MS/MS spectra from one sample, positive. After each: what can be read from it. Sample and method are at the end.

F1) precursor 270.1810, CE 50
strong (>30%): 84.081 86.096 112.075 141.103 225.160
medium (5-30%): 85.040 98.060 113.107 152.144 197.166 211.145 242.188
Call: Ion formula C13H24N3O3+; adduct and structure open. Class: Carboxylic acids and derivatives. tR 19.5 min.
Peak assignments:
- 84.081 = C5H10N+
- 85.040 = C3H5N2O+
- 86.096 = C5H12N+
- 98.060 = C5H8NO+
- 112.075 = C6H10NO+
- 113.107 = C6H13N2+
- 141.103 = C7H13N2O+
- 152.144 = C10H18N+
- 211.145 = C11H19N2O2+ (C2H5NO lost)
- 225.160 = C12H21N2O2+ (CH3NO lost)

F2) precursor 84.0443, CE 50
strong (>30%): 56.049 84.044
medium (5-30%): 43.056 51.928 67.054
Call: Ion formula C4H6NO+; adduct and structure open. May be an in-source fragment. tR 19.5 min.
Peak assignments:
- 56.049 = C3H6N+ (CO lost)
- 84.044 = precursor

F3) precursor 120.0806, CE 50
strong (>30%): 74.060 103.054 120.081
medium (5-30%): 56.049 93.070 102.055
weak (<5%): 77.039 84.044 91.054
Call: Ion formula C8H10N+; adduct and structure open. May be an in-source fragment. tR 19.5 min.
Peak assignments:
- 56.049 = C3H6N+ (C5H4 lost)
- 77.039 = C6H5+ (C2H5N lost)
- 91.054 = C7H7+ (CH3N lost)
- 93.070 = C7H9+ (HCN lost)
- 103.054 = C8H7+ (NH3 lost)
- 120.081 = precursor

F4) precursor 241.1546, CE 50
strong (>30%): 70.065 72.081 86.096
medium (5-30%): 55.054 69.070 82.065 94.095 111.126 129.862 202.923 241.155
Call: Ion formula C12H21N2O3+; adduct and structure open. Class: Carboxylic acids and derivatives. tR 19.5 min.
Peak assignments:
- 55.054 = C4H7+
- 69.070 = C5H9+
- 70.065 = C4H8N+
- 72.081 = C4H10N+
- 82.065 = C5H8N+
- 86.096 = C5H12N+
- 241.155 = precursor

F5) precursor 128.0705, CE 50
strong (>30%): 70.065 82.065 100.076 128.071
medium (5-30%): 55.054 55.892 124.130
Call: Ion formula C6H10NO2+; adduct and structure open. tR 19.5 min.
Structure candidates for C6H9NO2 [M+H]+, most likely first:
- 5,6,7,7a-tetrahydro-3H-pyrrolo[1,2-c][1,3]oxazol-1-one, O=C1OCN2CCCC12 (0.21)
- something else (0.79)
Peak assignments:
- 55.054 = C4H7+ (C2H3NO2 lost)
- 70.065 = C4H8N+ (C2H2O2 lost)
- 82.065 = C5H8N+ (CH2O2 lost)
- 100.076 = C5H10NO+ (CO lost)
- 128.071 = precursor

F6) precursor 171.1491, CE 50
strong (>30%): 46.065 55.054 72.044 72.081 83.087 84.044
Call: Ion C9H19N2O+, likely [M+H]+ of C9H18N2O; structure open. Class: Organic carbonic acids and derivatives. tR 19.5 min.
Structure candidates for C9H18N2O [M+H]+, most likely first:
- 3-Cyclohexyl-1,1-dimethylurea, CN(C)C(=O)NC1CCCCC1 (0.27)
- something else (0.73)
Peak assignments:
- 46.065 = C2H8N+
- 55.054 = C4H7+
- 72.044 = C3H6NO+ (C6H13N lost)
- 72.081 = C4H10N+ (C5H9NO lost)
- 84.044 = C4H6NO+ (C5H13N lost)

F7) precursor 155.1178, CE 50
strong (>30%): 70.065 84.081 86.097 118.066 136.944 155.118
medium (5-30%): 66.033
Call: Ion formula C8H15N2O+; adduct and structure open. tR 19.5 min.
Peak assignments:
- 66.033 = C4H4N+ (C4H11NO lost)
- 70.065 = C4H8N+ (C4H7NO lost)
- 84.081 = C5H10N+ (C3H5NO lost)
- 86.097 = C5H12N+ (C3H3NO lost)
- 155.118 = precursor

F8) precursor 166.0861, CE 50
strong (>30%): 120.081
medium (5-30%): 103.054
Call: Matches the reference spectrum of Phenylalanine. Formula C9H11NO2, ion [M+H]+, structure OC(=O)C(N)Cc1ccccc1. tR 19.5 min.
Peak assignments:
- 103.054 = C8H7+ (CH5NO2 lost)
- 120.081 = C8H10N+ (CH2O2 lost)

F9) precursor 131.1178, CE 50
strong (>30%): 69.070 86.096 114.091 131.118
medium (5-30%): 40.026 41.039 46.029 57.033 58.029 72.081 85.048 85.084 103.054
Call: Ion C6H15N2O+, likely [M+H]+ of C6H14N2O; structure open. Class: Carboxylic acids and derivatives. tR 19.5 min.
Structure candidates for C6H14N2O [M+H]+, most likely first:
- N-(5-aminopentyl)formamide, NCCCCCNC=O (0.45)
- something else (0.55)
Peak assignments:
- 41.039 = C3H5+ (C3H10N2O lost)
- 46.029 = CH4NO+ (C5H11N lost)
- 57.033 = C3H5O+ (C3H10N2 lost)
- 58.029 = C2H4NO+ (C4H11N lost)
- 69.070 = C5H9+ (CH6N2O lost)
- 72.081 = C4H10N+ (C2H5NO lost)
- 86.096 = C5H12N+ (CH3NO lost)
- 114.091 = C6H12NO+ (NH3 lost)
- 131.118 = precursor

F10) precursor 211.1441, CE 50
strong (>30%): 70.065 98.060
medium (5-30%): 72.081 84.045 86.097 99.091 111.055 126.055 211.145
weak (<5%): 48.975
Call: Ion formula C11H19N2O2+; adduct and structure open. tR 19.5 min.
Peak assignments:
- 70.065 = C4H8N+
- 72.081 = C4H10N+
- 84.045 = C4H6NO+
- 86.097 = C5H12N+
- 98.060 = C5H8NO+
- 99.091 = C5H11N2+
- 111.055 = C5H7N2O+
- 126.055 = C6H8NO2+ (C5H11N lost)
- 211.145 = precursor

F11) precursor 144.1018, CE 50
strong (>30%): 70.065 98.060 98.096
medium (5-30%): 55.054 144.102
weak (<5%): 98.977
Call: Ion formula C7H14NO2+; adduct and structure open. Class: Carboxylic acids and derivatives. tR 19.5 min.
Peak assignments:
- 55.054 = C4H7+ (C3H7NO2 lost)
- 70.065 = C4H8N+ (C3H6O2 lost)
- 98.060 = C5H8NO+ (C2H6O lost)
- 98.096 = C6H12N+ (CH2O2 lost)
- 144.102 = precursor

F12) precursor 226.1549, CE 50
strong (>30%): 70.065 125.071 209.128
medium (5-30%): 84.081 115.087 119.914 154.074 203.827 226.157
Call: Ion formula C11H20N3O2+; adduct and structure open. Class: Carboxylic acids and derivatives. tR 19.5 min.
Peak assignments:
- 70.065 = C4H8N+
- 84.081 = C5H10N+
- 115.087 = C5H11N2O+
- 125.071 = C6H9N2O+
- 154.074 = C7H10N2O2+•
- 209.128 = C11H17N2O2+ (NH3 lost)
- 226.157 = precursor

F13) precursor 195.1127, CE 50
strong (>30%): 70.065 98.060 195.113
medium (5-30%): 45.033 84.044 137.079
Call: Ion formula C10H15N2O2+; adduct and structure open. tR 19.5 min.
Peak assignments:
- 45.033 = C2H5O+
- 70.065 = C4H8N+
- 84.044 = C4H6NO+
- 98.060 = C5H8NO+ (C5H7NO lost)
- 195.113 = precursor

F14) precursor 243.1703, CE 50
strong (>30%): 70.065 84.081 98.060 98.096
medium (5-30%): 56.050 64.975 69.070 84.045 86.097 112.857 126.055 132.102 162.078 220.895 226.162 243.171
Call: Ion formula C12H23N2O3+; adduct and structure open. tR 19.5 min.
Peak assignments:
- 56.050 = C3H6N+
- 69.070 = C5H9+
- 70.065 = C4H8N+
- 84.045 = C4H6NO+
- 84.081 = C5H10N+
- 86.097 = C5H12N+
- 98.060 = C5H8NO+
- 98.096 = C6H12N+
- 126.055 = C6H8NO2+
- 132.102 = C6H14NO2+
- 243.171 = precursor

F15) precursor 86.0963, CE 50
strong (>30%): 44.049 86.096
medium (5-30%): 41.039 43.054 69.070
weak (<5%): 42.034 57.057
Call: Ion formula C5H12N+; adduct and structure open. tR 19.5 min.
Peak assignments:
- 41.039 = C3H5+ (C2H7N lost)
- 42.034 = C2H4N+ (C3H8 lost)
- 43.054 = C3H7+ (C2H5N lost)
- 44.049 = C2H6N+ (C3H6 lost)
- 69.070 = C5H9+ (NH3 lost)
- 86.096 = precursor

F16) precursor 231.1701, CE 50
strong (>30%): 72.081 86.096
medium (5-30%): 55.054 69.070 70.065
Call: C11H22N2O3, [M+H]+: ValylIsoleucine or an isomer (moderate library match). CCC(C)C(NC(=O)C(N)C(C)C)C(=O)O. tR 19.5 min.
Peak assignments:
- 55.054 = C4H7+
- 70.065 = C4H8N+
- 72.081 = C4H10N+
- 86.096 = C5H12N+

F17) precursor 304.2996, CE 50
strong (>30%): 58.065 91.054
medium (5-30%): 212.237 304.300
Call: Benzododecinium, CCCCCCCCCCCC[N+](C)(C)Cc1ccccc1 or a close isomer (C21H38N, [M]+). tR 19.5 min.
Structure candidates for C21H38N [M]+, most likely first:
- Benzododecinium, CCCCCCCCCCCC[N+](C)(C)Cc1ccccc1 (0.97)
- something else (0.03)
Peak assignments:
- 58.065 = C3H8N+
- 91.054 = C7H7+
- 212.237 = C14H30N+ (C7H8 lost)
- 304.300 = precursor

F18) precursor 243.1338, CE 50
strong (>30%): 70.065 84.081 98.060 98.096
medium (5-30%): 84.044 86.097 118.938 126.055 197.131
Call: Ion formula C11H19N2O4+; adduct and structure open. tR 19.5 min.
Peak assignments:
- 70.065 = C4H8N+
- 84.044 = C4H6NO+
- 84.081 = C5H10N+
- 86.097 = C5H12N+
- 98.060 = C5H8NO+
- 98.096 = C6H12N+
- 126.055 = C6H8NO2+

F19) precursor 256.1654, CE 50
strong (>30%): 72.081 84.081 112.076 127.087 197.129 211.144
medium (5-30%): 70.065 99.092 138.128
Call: Ion formula C12H22N3O3+; adduct and structure open. tR 19.5 min.
Peak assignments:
- 70.065 = C4H8N+
- 72.081 = C4H10N+
- 84.081 = C5H10N+
- 99.092 = C5H11N2+
- 112.076 = C6H10NO+
- 127.087 = C6H11N2O+
- 138.128 = C9H16N+
- 197.129 = C10H17N2O2+ (C2H5NO lost)
- 211.144 = C11H19N2O2+ (CH3NO lost)

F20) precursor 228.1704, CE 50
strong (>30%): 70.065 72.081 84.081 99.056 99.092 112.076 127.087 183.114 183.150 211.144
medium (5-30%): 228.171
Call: Ion formula C11H22N3O2+; adduct and structure open. tR 19.5 min.
Peak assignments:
- 70.065 = C4H8N+
- 72.081 = C4H10N+
- 84.081 = C5H10N+
- 99.056 = C4H7N2O+
- 99.092 = C5H11N2+
- 112.076 = C6H10NO+
- 127.087 = C6H11N2O+
- 183.150 = C10H19N2O+ (CH3NO lost)
- 211.144 = C11H19N2O2+ (NH3 lost)
- 228.171 = precursor

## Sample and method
Instrument: Thermo Orbitrap Exploris 240
This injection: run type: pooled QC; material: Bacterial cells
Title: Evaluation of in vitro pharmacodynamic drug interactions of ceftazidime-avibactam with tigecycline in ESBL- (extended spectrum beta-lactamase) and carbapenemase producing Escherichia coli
